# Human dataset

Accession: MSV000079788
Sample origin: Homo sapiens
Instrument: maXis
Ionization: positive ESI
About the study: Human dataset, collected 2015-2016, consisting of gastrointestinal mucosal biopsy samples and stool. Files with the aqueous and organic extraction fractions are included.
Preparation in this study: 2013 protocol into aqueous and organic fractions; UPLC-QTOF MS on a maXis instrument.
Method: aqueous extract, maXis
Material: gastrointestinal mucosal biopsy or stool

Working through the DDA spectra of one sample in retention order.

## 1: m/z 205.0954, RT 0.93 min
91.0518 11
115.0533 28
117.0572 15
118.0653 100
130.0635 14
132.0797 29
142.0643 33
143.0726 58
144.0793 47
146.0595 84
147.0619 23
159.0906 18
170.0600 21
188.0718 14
[M+H]+ of Tryptophan (C11H12N2O2); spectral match. NC(Cc1c[nH]c2ccccc12)C(=O)O. Class: Organoheterocyclic compounds / Indoles and derivatives.
Assigned peaks: 115.0533 = C9H7+ (loss of C2H6N2O2); 118.0653 = C8H8N+ (piece *c1c[nH]c2ccccc12); 130.0635 = C9H8N+ indolylmethyl (quinolinium); 132.0797 = C9H10N+ (piece *Cc1c[nH]c2ccccc12); 142.0643 = C10H8N+ (loss of CH5NO2); 144.0793 = C10H10N+ (loss of CH3NO2); 146.0595 = C9H8NO+ (loss of C2H5NO); 159.0906 = C10H11N2+ tryptophan immonium; 170.0600 = C11H8NO+ (loss of H2O + NH3)

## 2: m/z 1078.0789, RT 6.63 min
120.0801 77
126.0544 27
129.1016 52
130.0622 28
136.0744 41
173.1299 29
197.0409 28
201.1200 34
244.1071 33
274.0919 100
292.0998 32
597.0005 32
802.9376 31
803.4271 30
Unassigned.

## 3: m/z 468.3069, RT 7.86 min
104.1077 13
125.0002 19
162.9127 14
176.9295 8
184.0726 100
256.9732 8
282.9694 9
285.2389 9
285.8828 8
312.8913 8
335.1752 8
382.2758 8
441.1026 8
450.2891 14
LPC 14:0, C22H46NO7P, [M+H]+; lysophosphatidylcholine by its class-specific fragments.
Assigned peaks: 104.1077 = C5H14NO+; 125.0002 = C2H6O4P+; 184.0726 = C5H15NO4P+

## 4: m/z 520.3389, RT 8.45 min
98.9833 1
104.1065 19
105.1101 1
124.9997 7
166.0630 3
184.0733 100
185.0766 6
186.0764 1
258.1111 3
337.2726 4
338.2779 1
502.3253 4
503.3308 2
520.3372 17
Fragments are those of a lysophosphatidylcholine. Mass fits LPC 18:2, C26H50NO7P, as [M+H]+.
Assigned peaks: 104.1065 = C5H14NO+; 124.9997 = C2H6O4P+; 184.0733 = C5H15NO4P+; 337.2726 = C21H37O3+; 502.3253 = C26H49NO6P+ (loss of H2O); 520.3372 = precursor

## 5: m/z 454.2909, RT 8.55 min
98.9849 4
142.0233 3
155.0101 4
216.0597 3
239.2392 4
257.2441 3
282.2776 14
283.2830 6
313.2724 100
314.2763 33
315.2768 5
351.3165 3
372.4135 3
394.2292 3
Level 3: LPE 16:0 | C21H44NO7P | [M+H]+.
Assigned peaks: 282.2776 = C18H36NO+; 313.2724 = C19H37O3+
